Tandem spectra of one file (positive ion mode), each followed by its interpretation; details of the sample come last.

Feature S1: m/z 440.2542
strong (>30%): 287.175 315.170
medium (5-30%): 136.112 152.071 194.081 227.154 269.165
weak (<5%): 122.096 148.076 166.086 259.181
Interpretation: Formula C25H33N3O4 ([M+H]+), rings plus double bonds: 11. No structure assigned. Eluted at 5.1 min.
Peak assignments: 122.096 C8H12N+; 136.112 C9H14N+; 148.076 C9H10NO+; 152.071 C8H10NO2+; 194.081 C10H12NO3+; 227.154 C15H19N2+; 259.181 C16H23N2O+; 269.165 C17H21N2O+; 287.175 C17H23N2O2+; 315.170 C18H23N2O3+

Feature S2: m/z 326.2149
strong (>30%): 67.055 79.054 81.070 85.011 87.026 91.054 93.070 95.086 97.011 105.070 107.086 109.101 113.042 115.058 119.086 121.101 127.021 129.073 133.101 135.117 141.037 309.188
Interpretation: Tentative composition C18H32NO2S+. Eluted at 5.1 min.
Peak assignments: 67.055 C5H7+; 79.054 C6H7+; 81.070 C6H9+; 85.011 C4H5S+; 87.026 C4H7S+; 91.054 C7H7+; 93.070 C7H9+; 95.086 C7H11+; 97.011 C5H5S+; 105.070 C8H9+; 107.086 C8H11+; 109.101 C8H13+; 113.042 C6H9S+; 115.058 C6H11S+; 119.086 C9H11+; 121.101 C9H13+; 127.021 C6H7OS+; 129.073 C7H13S+; 133.101 C10H13+; 135.117 C10H15+; 141.037 C7H9OS+; 309.188 C18H29O2S+ (loss of NH3)

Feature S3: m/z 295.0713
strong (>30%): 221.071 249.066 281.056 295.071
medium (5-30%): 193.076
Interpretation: Composition C16H11N2O4+; not identified further. Eluted at 5.1 min.
Peak assignments: 193.076 C13H9N2+; 221.071 C14H9N2O+ (loss of C2H2O3); 249.066 C15H9N2O2+ (loss of CH2O2); 281.056 C15H9N2O4+ (loss of CH2); 295.071 C16H11N2O4+ (precursor)

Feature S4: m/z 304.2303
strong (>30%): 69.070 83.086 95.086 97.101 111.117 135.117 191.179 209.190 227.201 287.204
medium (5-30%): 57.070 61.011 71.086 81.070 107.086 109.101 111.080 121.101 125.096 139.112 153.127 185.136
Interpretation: Composition C16H34NO2S+; not identified further. Eluted at 5.1 min.
Peak assignments: 57.070 C4H9+; 61.011 C2H5S+; 69.070 C5H9+; 71.086 C5H11+; 81.070 C6H9+; 83.086 C6H11+; 95.086 C7H11+; 97.101 C7H13+; 107.086 C8H11+; 109.101 C8H13+; 111.080 C7H11O+; 111.117 C8H15+; 121.101 C9H13+; 125.096 C8H13O+; 135.117 C10H15+; 139.112 C9H15O+; 153.127 C10H17O+; 185.136 C11H21S+; 191.179 C14H23+; 209.190 C14H25O+ (loss of C2H9NOS); 227.201 C14H27O2+ (loss of C2H7NS); 287.204 C16H31O2S+ (loss of NH3)

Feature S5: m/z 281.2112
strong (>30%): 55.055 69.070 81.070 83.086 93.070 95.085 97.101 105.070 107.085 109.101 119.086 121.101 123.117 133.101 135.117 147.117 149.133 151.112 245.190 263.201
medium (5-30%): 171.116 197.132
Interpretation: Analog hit: FA 18:2;O3 | [M+H-H2O]+ | delta -30.0106 | -CH2O. That gives C17H29O3+. The formula is firmer than the structure. Eluted at 5.2 min.
Peak assignments: 55.055 C4H7+; 69.070 C5H9+; 81.070 C6H9+; 83.086 C6H11+; 93.070 C7H9+; 95.085 C7H11+; 97.101 C7H13+; 105.070 C8H9+; 107.085 C8H11+; 109.101 C8H13+; 119.086 C9H11+; 121.101 C9H13+; 123.117 C9H15+; 133.101 C10H13+; 135.117 C10H15+; 147.117 C11H15+; 149.133 C11H17+; 151.112 C10H15O+; 245.190 C17H25O+ (loss of 2 H2O); 263.201 C17H27O2+ (loss of H2O)

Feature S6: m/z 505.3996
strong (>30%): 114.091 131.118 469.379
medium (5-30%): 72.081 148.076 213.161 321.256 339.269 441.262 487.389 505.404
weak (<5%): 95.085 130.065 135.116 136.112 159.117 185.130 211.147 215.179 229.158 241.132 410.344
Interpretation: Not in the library, but it fragments like Ornithine-HDCA (CC(CCC(=O)NC(CCCN)C(=O)O)C1CCC2C3CC(O)C4CC(O)CCC4(C)C3CCC12C) offset by -1.9793 = +CH2 -O. Likely C30H52N2O4, observed as [M+H]+. The link is tentative. Eluted at 5.2 min.
Peak assignments: 95.085 C7H11+; 114.091 C6H12NO+; 131.118 C6H15N2O+; 135.116 C10H15+; 159.117 C12H15+; 211.147 C16H19+; 215.179 C16H23+; 229.158 C16H21O+; 469.379 C30H49N2O2+ (loss of 2 H2O); 487.389 C30H51N2O3+ (loss of H2O); 505.404 C30H53N2O4+ (precursor)

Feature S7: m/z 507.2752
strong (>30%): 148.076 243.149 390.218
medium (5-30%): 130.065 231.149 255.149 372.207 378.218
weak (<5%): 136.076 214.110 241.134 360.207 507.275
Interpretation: Composition C32H35N4O2+; not identified further. Likely class: Indoles and derivatives. Eluted at 5.2 min.
Peak assignments: 130.065 C9H8N+; 148.076 C9H10NO+; 231.149 C14H19N2O+; 243.149 C15H19N2O+; 255.149 C16H19N2O+; 372.207 C24H26N3O+; 378.218 C23H28N3O2+; 390.218 C24H28N3O2+; 507.275 C32H35N4O2+ (precursor)

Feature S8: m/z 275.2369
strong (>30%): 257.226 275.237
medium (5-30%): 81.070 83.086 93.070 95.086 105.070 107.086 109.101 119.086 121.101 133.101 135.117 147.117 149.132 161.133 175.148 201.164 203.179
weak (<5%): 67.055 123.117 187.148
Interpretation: Composition C19H31O+; not identified further. Eluted at 5.2 min.
Peak assignments: 67.055 C5H7+; 81.070 C6H9+; 83.086 C6H11+; 93.070 C7H9+; 95.086 C7H11+; 105.070 C8H9+; 107.086 C8H11+; 109.101 C8H13+; 119.086 C9H11+; 121.101 C9H13+; 123.117 C9H15+; 133.101 C10H13+; 135.117 C10H15+; 147.117 C11H15+; 149.132 C11H17+; 161.133 C12H17+; 175.148 C13H19+; 187.148 C14H19+ (loss of C5H12O); 201.164 C15H21+ (loss of C4H10O); 203.179 C15H23+ (loss of C4H8O); 257.226 C19H29+ (loss of H2O); 275.237 C19H31O+ (precursor)

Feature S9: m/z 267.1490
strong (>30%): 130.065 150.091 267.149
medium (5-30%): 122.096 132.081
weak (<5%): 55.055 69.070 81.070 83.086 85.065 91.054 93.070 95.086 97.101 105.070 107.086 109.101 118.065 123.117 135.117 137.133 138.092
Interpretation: Composition C17H19N2O+; not identified further. Eluted at 5.3 min.
Peak assignments: 69.070 C5H9+; 81.070 C6H9+; 95.086 C7H11+; 105.070 C8H9+; 109.101 C8H13+; 118.065 C8H8N+; 122.096 C8H12N+; 130.065 C9H8N+; 132.081 C9H10N+; 138.092 C8H12NO+; 150.091 C9H12NO+; 267.149 C17H19N2O+ (precursor)

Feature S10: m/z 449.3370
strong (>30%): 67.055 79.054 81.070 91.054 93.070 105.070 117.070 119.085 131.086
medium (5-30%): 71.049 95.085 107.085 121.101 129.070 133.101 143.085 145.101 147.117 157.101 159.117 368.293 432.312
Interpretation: Tentative composition C26H45N2O4+. Another ion of the same compound would help confirm this. Eluted at 5.4 min.
Peak assignments: 67.055 C5H7+; 71.049 C4H7O+; 79.054 C6H7+; 81.070 C6H9+; 91.054 C7H7+; 93.070 C7H9+; 95.085 C7H11+; 105.070 C8H9+; 107.085 C8H11+; 117.070 C9H9+; 119.085 C9H11+; 121.101 C9H13+; 129.070 C10H9+; 131.086 C10H11+; 133.101 C10H13+; 143.085 C11H11+; 145.101 C11H13+; 147.117 C11H15+; 157.101 C12H13+; 159.117 C12H15+

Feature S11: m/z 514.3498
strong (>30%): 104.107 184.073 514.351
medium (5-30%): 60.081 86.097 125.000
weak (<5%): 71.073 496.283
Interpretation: Composition C24H53NO8P+; not identified further. Another ion of the same compound would help confirm this. Eluted at 5.4 min.
Peak assignments: 60.081 C3H10N+; 86.097 C5H12N+; 104.107 C5H14NO+; 125.000 C2H6O4P+; 184.073 C5H15NO4P+; 514.351 C24H53NO8P+ (precursor)

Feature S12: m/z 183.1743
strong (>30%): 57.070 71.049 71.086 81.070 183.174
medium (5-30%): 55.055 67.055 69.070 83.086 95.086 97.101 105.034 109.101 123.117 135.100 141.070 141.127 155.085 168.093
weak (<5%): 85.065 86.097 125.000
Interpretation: Composition C12H23O+; not identified further. Eluted at 5.6 min.
Peak assignments: 55.055 C4H7+; 57.070 C4H9+; 67.055 C5H7+; 69.070 C5H9+; 71.049 C4H7O+; 71.086 C5H11+; 81.070 C6H9+; 83.086 C6H11+; 85.065 C5H9O+ (loss of C7H14); 95.086 C7H11+ (loss of C5H12O); 97.101 C7H13+ (loss of C5H10O); 109.101 C8H13+ (loss of C4H10O); 123.117 C9H15+ (loss of C3H8O); 141.127 C9H17O+ (loss of C3H6); 183.174 C12H23O+ (precursor)

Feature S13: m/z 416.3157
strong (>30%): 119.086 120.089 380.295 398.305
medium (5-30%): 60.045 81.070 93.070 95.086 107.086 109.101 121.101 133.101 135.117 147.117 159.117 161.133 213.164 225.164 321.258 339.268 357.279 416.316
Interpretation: Composition C26H42NO3+; not identified further. Eluted at 5.6 min.
Peak assignments: 60.045 C2H6NO+; 81.070 C6H9+; 93.070 C7H9+; 95.086 C7H11+; 107.086 C8H11+; 109.101 C8H13+; 119.086 C9H11+; 121.101 C9H13+; 133.101 C10H13+; 135.117 C10H15+; 147.117 C11H15+; 159.117 C12H15+; 161.133 C12H17+; 213.164 C16H21+; 225.164 C17H21+; 321.258 C24H33+ (loss of C2H9NO3); 339.268 C24H35O+ (loss of C2H7NO2); 357.279 C24H37O2+ (loss of C2H5NO); 380.295 C26H38NO+ (loss of 2 H2O); 398.305 C26H40NO2+ (loss of H2O); 416.316 C26H42NO3+ (precursor)

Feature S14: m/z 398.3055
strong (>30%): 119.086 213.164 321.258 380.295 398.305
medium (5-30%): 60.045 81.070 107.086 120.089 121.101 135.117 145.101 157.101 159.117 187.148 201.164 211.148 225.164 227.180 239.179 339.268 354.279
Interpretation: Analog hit: Ala-DCA | CC(NC(=O)CCC(C)C1CCC2C3CCC4CC(O)CCC4(C)C3CC(O)C12C)C(=O)O | [M+H-2H2O]+ | delta -30.0106 | -CH2O. That gives C26H40NO2+. The formula is firmer than the structure. Possibly an in-source product of S13. Eluted at 5.6 min.
Peak assignments: 60.045 C2H6NO+; 81.070 C6H9+; 107.086 C8H11+; 119.086 C9H11+; 121.101 C9H13+; 135.117 C10H15+; 145.101 C11H13+; 157.101 C12H13+; 159.117 C12H15+; 187.148 C14H19+; 201.164 C15H21+; 211.148 C16H19+; 213.164 C16H21+; 225.164 C17H21+; 227.180 C17H23+; 239.179 C18H23+; 321.258 C24H33+ (loss of C2H7NO2); 339.268 C24H35O+ (loss of C2H5NO); 398.305 C26H40NO2+ (precursor)

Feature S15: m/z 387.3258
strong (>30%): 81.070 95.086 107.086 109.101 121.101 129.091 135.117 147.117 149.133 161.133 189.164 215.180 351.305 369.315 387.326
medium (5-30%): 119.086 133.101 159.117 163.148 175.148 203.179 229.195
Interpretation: Level 3: related to the [M+H-H2O]+ ion of 24(S)-hydroxycholesterol, CC(C)C(O)CCC(C)C1CCC2C3CC=C4CC(O)CCC4(C)C3CCC12C, with +O -CH2 (+1.9793 Da). That gives C26H43O2+. The link is tentative. Eluted at 5.6 min.
Peak assignments: 81.070 C6H9+; 95.086 C7H11+; 107.086 C8H11+; 109.101 C8H13+; 119.086 C9H11+; 121.101 C9H13+; 129.091 C7H13O2+; 133.101 C10H13+; 135.117 C10H15+; 147.117 C11H15+; 149.133 C11H17+; 159.117 C12H15+; 161.133 C12H17+; 163.148 C12H19+; 175.148 C13H19+; 189.164 C14H21+; 203.179 C15H23+; 215.180 C16H23+; 229.195 C17H25+; 369.315 C26H41O+ (loss of H2O); 387.326 C26H43O2+ (precursor)

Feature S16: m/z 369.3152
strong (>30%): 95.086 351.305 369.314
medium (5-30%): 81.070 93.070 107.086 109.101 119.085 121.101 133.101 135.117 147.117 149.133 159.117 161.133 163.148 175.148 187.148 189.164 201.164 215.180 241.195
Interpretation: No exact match. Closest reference: 22R-hydroxycholesterol (LMST01010086), CC(C)CCC(O)C(C)C1CCC2C3CC=C4CC(O)CCC4(C)C3CCC12C ([M+H-H2O]+ 385.3465), shifted by -16.0313 (-CH4). That gives C26H41O+. The formula is firmer than the structure. Co-elutes with S15, which gives this ion as a fragment: possibly formed in the source. Eluted at 5.6 min.
Peak assignments: 81.070 C6H9+; 93.070 C7H9+; 95.086 C7H11+; 107.086 C8H11+; 109.101 C8H13+; 119.085 C9H11+; 121.101 C9H13+; 133.101 C10H13+; 135.117 C10H15+; 147.117 C11H15+; 149.133 C11H17+; 159.117 C12H15+; 161.133 C12H17+; 163.148 C12H19+; 175.148 C13H19+; 187.148 C14H19+; 189.164 C14H21+; 201.164 C15H21+; 215.180 C16H23+; 241.195 C18H25+; 351.305 C26H39+ (loss of H2O); 369.314 C26H41O+ (precursor)

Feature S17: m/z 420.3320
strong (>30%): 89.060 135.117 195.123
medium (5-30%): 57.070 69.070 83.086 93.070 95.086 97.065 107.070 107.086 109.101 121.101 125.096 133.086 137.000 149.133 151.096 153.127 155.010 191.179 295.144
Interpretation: C22H46NO6+; most likely C22H42O6 as [M+NH4]+. No structure assigned. Eluted at 5.6 min.
Peak assignments: 57.070 C4H9+; 69.070 C5H9+; 83.086 C6H11+; 93.070 C7H9+; 95.086 C7H11+; 97.065 C6H9O+; 107.070 C4H11O3+; 107.086 C8H11+; 109.101 C8H13+; 121.101 C9H13+; 125.096 C8H13O+; 135.117 C10H15+; 149.133 C11H17+; 151.096 C6H15O4+; 153.127 C10H17O+; 191.179 C14H23+; 195.123 C8H19O5+

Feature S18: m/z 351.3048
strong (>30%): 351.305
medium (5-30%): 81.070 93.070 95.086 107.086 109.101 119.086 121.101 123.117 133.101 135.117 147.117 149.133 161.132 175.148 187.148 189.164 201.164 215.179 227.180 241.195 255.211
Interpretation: Tentative composition C26H39+. Eluted at 5.6 min.
Peak assignments: 81.070 C6H9+; 93.070 C7H9+; 95.086 C7H11+; 107.086 C8H11+; 109.101 C8H13+; 119.086 C9H11+; 121.101 C9H13+; 123.117 C9H15+; 133.101 C10H13+; 135.117 C10H15+; 147.117 C11H15+; 149.133 C11H17+; 161.132 C12H17+; 175.148 C13H19+; 187.148 C14H19+; 189.164 C14H21+; 201.164 C15H21+; 215.179 C16H23+; 227.180 C17H23+; 241.195 C18H25+; 255.211 C19H27+ (loss of C7H12); 351.305 C26H39+ (precursor)

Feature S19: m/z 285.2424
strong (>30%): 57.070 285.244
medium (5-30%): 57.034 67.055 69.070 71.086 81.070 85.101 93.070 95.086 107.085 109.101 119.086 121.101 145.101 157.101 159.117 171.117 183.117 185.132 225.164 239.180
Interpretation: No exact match. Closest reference: MG 12:0 ([M+H-H2O]+ 257.2111), shifted by +28.0313 (+C2H4). Ion formula C17H33O3+. The link is tentative. Eluted at 5.7 min.
Peak assignments: 57.034 C3H5O+; 57.070 C4H9+; 67.055 C5H7+; 69.070 C5H9+; 71.086 C5H11+; 81.070 C6H9+; 85.101 C6H13+; 93.070 C7H9+; 95.086 C7H11+; 107.085 C8H11+; 109.101 C8H13+; 119.086 C9H11+; 121.101 C9H13+; 145.101 C11H13+; 285.244 C17H33O3+ (precursor)

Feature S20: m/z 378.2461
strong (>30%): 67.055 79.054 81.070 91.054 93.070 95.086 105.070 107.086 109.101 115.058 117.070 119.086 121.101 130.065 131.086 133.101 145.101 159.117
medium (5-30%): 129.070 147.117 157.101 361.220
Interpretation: Tentative composition C22H36NO2S+. Eluted at 5.7 min.
Peak assignments: 67.055 C5H7+; 79.054 C6H7+; 81.070 C6H9+; 91.054 C7H7+; 93.070 C7H9+; 95.086 C7H11+; 105.070 C8H9+; 107.086 C8H11+; 109.101 C8H13+; 115.058 C6H11S+; 117.070 C9H9+; 119.086 C9H11+; 121.101 C9H13+; 129.070 C10H9+; 130.065 C9H8N+; 131.086 C10H11+; 133.101 C10H13+; 145.101 C11H13+; 147.117 C11H15+; 157.101 C12H13+; 159.117 C12H15+; 361.220 C22H33O2S+ (loss of NH3)

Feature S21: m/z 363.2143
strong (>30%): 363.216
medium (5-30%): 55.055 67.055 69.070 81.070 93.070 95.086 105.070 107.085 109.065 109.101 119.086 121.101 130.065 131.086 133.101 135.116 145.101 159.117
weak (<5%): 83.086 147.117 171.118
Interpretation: Tentative composition C19H32NaO5+. Eluted at 5.8 min.
Peak assignments: 55.055 C4H7+; 67.055 C5H7+; 69.070 C5H9+; 81.070 C6H9+; 83.086 C6H11+; 93.070 C7H9+; 95.086 C7H11+; 105.070 C8H9+; 107.085 C8H11+; 109.065 C7H9O+; 109.101 C8H13+; 119.086 C9H11+; 121.101 C9H13+; 131.086 C10H11+; 133.101 C10H13+; 135.116 C10H15+; 145.101 C11H13+; 147.117 C11H15+; 159.117 C12H15+; 171.118 C13H15+; 363.216 C19H32NaO5+ (precursor)

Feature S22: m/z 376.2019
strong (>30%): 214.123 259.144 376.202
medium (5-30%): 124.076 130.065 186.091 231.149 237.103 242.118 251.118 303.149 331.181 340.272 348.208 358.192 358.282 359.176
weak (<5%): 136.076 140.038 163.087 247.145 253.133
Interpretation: C23H26N3O2+; most likely C23H25N3O2 as [M+H]+. No structure assigned. Likely class: Indoles and derivatives. Eluted at 5.9 min.
Peak assignments: 124.076 C7H10NO+; 130.065 C9H8N+; 136.076 C8H10NO+; 163.087 C9H11N2O+; 186.091 C12H12NO+; 214.123 C14H16NO+; 231.149 C14H19N2O+; 237.103 C15H13N2O+; 242.118 C15H16NO2+; 251.118 C16H15N2O+; 253.133 C16H17N2O+; 259.144 C15H19N2O2+; 303.149 C20H19N2O+ (loss of C3H7NO); 331.181 C22H23N2O+ (loss of CH3NO); 348.208 C22H26N3O+ (loss of CO); 358.192 C23H24N3O+ (loss of H2O); 359.176 C23H23N2O2+ (loss of NH3); 376.202 C23H26N3O2+ (precursor)

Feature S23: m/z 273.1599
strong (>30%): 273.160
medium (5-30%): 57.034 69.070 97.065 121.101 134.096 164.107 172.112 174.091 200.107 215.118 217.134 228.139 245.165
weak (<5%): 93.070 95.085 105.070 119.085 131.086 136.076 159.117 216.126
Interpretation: Tentative composition C16H21N2O2+. Eluted at 5.9 min.
Peak assignments: 57.034 C3H5O+; 69.070 C5H9+; 93.070 C7H9+; 95.085 C7H11+; 97.065 C6H9O+; 105.070 C8H9+; 119.085 C9H11+; 121.101 C9H13+; 131.086 C10H11+; 134.096 C9H12N+; 136.076 C8H10NO+; 159.117 C12H15+; 164.107 C10H14NO+; 172.112 C12H14N+; 174.091 C11H12NO+ (loss of C5H9NO); 200.107 C13H14NO+ (loss of C3H7NO); 215.118 C13H15N2O+ (loss of C3H6O); 216.126 C13H16N2O+•; 217.134 C13H17N2O+ (loss of C3H4O); 228.139 C15H18NO+ (loss of CH3NO); 245.165 C15H21N2O+ (loss of CO); 273.160 C16H21N2O2+ (precursor)

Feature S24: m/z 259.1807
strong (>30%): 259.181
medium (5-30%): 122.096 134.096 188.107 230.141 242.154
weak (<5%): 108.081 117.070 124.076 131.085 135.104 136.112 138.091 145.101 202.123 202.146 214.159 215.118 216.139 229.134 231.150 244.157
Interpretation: Composition C16H23N2O+; not identified further. Eluted at 5.9 min.
Peak assignments: 122.096 C8H12N+; 134.096 C9H12N+; 136.112 C9H14N+; 138.091 C8H12NO+; 188.107 C12H14NO+ (loss of C4H9N); 202.123 C13H16NO+ (loss of C3H7N); 214.159 C15H20N+ (loss of CH3NO); 215.118 C13H15N2O+ (loss of C3H8); 216.139 C14H18NO+ (loss of C2H5N); 229.134 C14H17N2O+ (loss of C2H6); 230.141 C14H18N2O+•; 231.150 C14H19N2O+ (loss of C2H4); 242.154 C16H20NO+ (loss of NH3); 259.181 C16H23N2O+ (precursor)
Chance of each structure for C16H22N2O [M+H]+: 0.11 CCC1=C(C)C(=O)NC1=Cc1[nH]c(C)c(CC)c1C; 0.89 none of these

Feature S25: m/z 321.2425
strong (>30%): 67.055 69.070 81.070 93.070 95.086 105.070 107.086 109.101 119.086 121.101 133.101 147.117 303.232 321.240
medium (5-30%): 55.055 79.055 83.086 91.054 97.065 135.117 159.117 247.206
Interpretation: Formula C20H32O3, ion [M+H]+. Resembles 6-Oxocativic acid (CC1=CC(=O)C2C(C)(C)CCCC2(C)C1CCC(C)CC(=O)O) but not peak for peak; possibly an isomer. The isomer CC1=C(CCC(C)CC(=O)O)C2(C)CCCC(C)(C)C2C(=O)C1 fits about as well. Eluted at 6.1 min.
Peak assignments: 79.055 C6H7+; 81.070 C6H9+; 83.086 C6H11+; 91.054 C7H7+; 93.070 C7H9+; 95.086 C7H11+; 97.065 C6H9O+; 105.070 C8H9+; 107.086 C8H11+; 109.101 C8H13+; 119.086 C9H11+; 121.101 C9H13+; 133.101 C10H13+; 135.117 C10H15+; 147.117 C11H15+; 159.117 C12H15+; 303.232 C20H31O2+ (loss of H2O); 321.240 C20H33O3+ (precursor)

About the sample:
Source given for the study: environmental samples
MS platform: Q Exactive
Method: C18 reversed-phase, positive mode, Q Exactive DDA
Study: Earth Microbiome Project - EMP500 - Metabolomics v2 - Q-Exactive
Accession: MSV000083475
